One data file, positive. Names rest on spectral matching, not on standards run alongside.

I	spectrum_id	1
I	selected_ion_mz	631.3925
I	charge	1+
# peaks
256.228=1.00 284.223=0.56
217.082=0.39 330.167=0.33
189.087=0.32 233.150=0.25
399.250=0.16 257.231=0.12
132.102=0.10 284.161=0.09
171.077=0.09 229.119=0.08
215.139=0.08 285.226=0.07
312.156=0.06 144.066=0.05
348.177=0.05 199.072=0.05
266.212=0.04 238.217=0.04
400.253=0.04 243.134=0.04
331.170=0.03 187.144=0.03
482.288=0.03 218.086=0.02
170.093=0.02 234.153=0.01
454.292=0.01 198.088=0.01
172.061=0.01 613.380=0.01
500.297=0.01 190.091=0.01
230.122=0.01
C30H55N4O10+; most likely C30H54N4O10 as [M+H]+. No structure assigned. Estimated probability 0.99. RT = 6.2 min.
Assigned peaks: m/z 132.102 C6H14NO2+ | m/z 144.066 C6H10NO3+ | m/z 171.077 C7H11N2O3+ | m/z 189.087 C7H13N2O4+ | m/z 199.072 C8H11N2O4+ | m/z 215.139 C10H19N2O3+ | m/z 217.082 C8H13N2O5+ | m/z 229.119 C10H17N2O4+ | m/z 233.150 C10H21N2O4+ | m/z 256.228 C15H30NO2+ | m/z 266.212 C16H28NO2+ | m/z 284.161 C13H22N3O4+ | m/z 284.223 C16H30NO3+ | m/z 312.156 C14H22N3O5+ | m/z 330.167 C14H24N3O6+ | m/z 348.177 C14H26N3O7+ | m/z 399.250 C20H35N2O6+

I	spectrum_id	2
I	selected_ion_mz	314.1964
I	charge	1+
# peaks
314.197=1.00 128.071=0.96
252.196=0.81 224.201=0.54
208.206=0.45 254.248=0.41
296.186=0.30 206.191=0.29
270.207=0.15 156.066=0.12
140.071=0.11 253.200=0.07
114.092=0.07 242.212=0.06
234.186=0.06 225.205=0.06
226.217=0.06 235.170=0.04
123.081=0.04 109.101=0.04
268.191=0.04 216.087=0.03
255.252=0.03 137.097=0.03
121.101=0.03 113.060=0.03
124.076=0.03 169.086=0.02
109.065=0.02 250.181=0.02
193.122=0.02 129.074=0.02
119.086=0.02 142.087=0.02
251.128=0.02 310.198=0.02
Ion formula C16H28NO5+; adduct and structure open. Estimated probability 0.99. RT = 5.8 min.
Assigned peaks: m/z 114.092 C6H12NO+ | m/z 123.081 C8H11O+ | m/z 128.071 C6H10NO2+ | m/z 140.071 C7H10NO2+ | m/z 156.066 C7H10NO3+ | m/z 206.191 C14H24N+ | m/z 208.206 C14H26N+ | m/z 224.201 C14H26NO+ | m/z 226.217 C14H28NO+ | m/z 234.186 C15H24NO+ | m/z 235.170 C15H23O2+ | m/z 242.212 C14H28NO2+ | m/z 252.196 C15H26NO2+ | m/z 270.207 C15H28NO3+ | m/z 296.186 C16H26NO4+ | m/z 314.197 precursor

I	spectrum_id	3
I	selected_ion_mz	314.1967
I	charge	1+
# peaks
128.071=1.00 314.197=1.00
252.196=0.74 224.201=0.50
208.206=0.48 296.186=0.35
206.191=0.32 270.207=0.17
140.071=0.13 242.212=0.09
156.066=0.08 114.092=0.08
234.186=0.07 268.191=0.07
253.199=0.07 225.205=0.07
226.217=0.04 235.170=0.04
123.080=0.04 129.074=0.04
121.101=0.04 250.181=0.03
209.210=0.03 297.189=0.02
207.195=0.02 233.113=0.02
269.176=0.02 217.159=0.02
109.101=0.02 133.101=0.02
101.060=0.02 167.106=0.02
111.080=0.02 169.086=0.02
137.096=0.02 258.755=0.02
Ion formula C16H28NO5+; adduct and structure open. Estimated probability 0.99. RT = 5.7 min.
Assigned peaks: m/z 114.092 C6H12NO+ | m/z 128.071 C6H10NO2+ | m/z 140.071 C7H10NO2+ | m/z 156.066 C7H10NO3+ | m/z 206.191 C14H24N+ | m/z 208.206 C14H26N+ | m/z 224.201 C14H26NO+ | m/z 226.217 C14H28NO+ | m/z 234.186 C15H24NO+ | m/z 235.170 C15H23O2+ | m/z 242.212 C14H28NO2+ | m/z 252.196 C15H26NO2+ | m/z 268.191 C15H26NO3+ | m/z 270.207 C15H28NO3+ | m/z 296.186 C16H26NO4+ | m/z 314.197 precursor

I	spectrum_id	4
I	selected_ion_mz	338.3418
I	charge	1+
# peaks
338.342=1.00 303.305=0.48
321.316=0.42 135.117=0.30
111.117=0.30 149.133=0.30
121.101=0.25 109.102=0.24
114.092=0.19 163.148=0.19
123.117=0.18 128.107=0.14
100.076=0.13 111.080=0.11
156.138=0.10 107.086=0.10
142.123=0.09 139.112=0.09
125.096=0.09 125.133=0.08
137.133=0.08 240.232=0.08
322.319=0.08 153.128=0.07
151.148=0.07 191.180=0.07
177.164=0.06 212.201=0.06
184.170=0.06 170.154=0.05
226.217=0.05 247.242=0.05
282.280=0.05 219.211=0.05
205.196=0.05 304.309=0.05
C22H43NO, seen as [M+H]+: FA 22:1 amide. The chain is known only by its carbons and double bonds. RT = 8.9 min.
Assigned peaks: m/z 109.102 C8H13+ | m/z 111.117 C8H15+ | m/z 114.092 C6H12NO+ | m/z 121.101 C9H13+ | m/z 123.117 C9H15+ | m/z 125.133 C9H17+ | m/z 128.107 C7H14NO+ | m/z 135.117 C10H15+ | m/z 137.133 C10H17+ | m/z 139.112 C9H15O+ | m/z 142.123 C8H16NO+ | m/z 149.133 C11H17+ | m/z 151.148 C11H19+ | m/z 153.128 C10H17O+ | m/z 156.138 C9H18NO+ | m/z 163.148 C12H19+ | m/z 170.154 C10H20NO+ | m/z 177.164 C13H21+ | m/z 184.170 C11H22NO+ | m/z 212.201 C13H26NO+ | m/z 226.217 C14H28NO+ | m/z 240.232 C15H30NO+ | m/z 282.280 C18H36NO+ | m/z 303.305 C22H39+ | m/z 321.316 C22H41O+ | m/z 338.342 precursor

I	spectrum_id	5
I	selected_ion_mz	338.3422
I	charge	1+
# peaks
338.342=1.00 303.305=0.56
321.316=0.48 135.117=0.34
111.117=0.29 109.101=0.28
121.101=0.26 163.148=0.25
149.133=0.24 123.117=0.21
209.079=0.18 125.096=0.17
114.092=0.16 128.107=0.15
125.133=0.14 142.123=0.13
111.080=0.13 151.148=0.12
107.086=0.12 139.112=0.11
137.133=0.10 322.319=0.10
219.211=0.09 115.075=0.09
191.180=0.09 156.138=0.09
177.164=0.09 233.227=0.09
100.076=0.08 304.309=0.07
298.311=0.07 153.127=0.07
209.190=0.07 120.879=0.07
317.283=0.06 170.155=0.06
Tentative: FA 22:1 amide (C22H43NO, [M+H]+). The chain is known only by its carbons and double bonds. Class: fatty acid amide. RT = 8.6 min.
Assigned peaks: m/z 109.101 C8H13+ | m/z 111.117 C8H15+ | m/z 114.092 C6H12NO+ | m/z 121.101 C9H13+ | m/z 123.117 C9H15+ | m/z 125.133 C9H17+ | m/z 128.107 C7H14NO+ | m/z 135.117 C10H15+ | m/z 137.133 C10H17+ | m/z 139.112 C9H15O+ | m/z 142.123 C8H16NO+ | m/z 149.133 C11H17+ | m/z 151.148 C11H19+ | m/z 153.127 C10H17O+ | m/z 156.138 C9H18NO+ | m/z 163.148 C12H19+ | m/z 170.155 C10H20NO+ | m/z 177.164 C13H21+ | m/z 209.190 C14H25O+ | m/z 303.305 C22H39+ | m/z 321.316 C22H41O+ | m/z 338.342 precursor

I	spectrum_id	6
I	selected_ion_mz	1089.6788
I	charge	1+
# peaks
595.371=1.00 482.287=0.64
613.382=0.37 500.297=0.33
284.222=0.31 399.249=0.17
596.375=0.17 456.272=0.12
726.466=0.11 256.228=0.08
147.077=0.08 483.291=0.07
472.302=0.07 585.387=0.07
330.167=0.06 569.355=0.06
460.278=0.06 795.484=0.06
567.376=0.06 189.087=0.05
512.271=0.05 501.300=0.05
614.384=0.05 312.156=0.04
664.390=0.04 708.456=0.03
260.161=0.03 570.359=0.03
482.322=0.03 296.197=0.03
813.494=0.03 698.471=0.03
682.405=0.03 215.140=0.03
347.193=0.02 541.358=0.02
No confident match or formula. RT = 6.8 min

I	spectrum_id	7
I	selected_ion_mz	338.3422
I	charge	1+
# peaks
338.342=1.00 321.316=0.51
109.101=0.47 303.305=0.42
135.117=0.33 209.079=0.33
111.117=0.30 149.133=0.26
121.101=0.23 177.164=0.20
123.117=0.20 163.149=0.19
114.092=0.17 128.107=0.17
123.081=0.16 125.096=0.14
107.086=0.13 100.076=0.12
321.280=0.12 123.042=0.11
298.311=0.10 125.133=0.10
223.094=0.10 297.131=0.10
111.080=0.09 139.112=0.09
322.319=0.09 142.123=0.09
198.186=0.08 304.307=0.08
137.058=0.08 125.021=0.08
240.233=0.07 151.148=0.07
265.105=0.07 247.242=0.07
[M+H]+ of C22H43NO. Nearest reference: FA 22:1 amide; the fit is partial. Belongs to fatty acid amide. RT = 8.4 min.
Assigned peaks: m/z 100.076 C5H10NO+ | m/z 107.086 C8H11+ | m/z 109.101 C8H13+ | m/z 111.117 C8H15+ | m/z 114.092 C6H12NO+ | m/z 121.101 C9H13+ | m/z 123.117 C9H15+ | m/z 125.096 C8H13O+ | m/z 128.107 C7H14NO+ | m/z 135.117 C10H15+ | m/z 139.112 C9H15O+ | m/z 142.123 C8H16NO+ | m/z 149.133 C11H17+ | m/z 163.149 C12H19+ | m/z 177.164 C13H21+ | m/z 198.186 C12H24NO+ | m/z 303.305 C22H39+ | m/z 321.316 C22H41O+ | m/z 338.342 precursor

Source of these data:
Organism or sample type: Pseudomonas sp. GV091
Mass spectrometer: Q Exactive
Sample: material: culture supernatant; medium: R2A; strain: Pseudomonas sp. GV091; method: C18 reverse phase, positive mode, Q Exactive; extract: methanol-water (1:1)
Data set: Populus trees 153 microbial isolates
Tags: Populus tree, Plant-microbiome
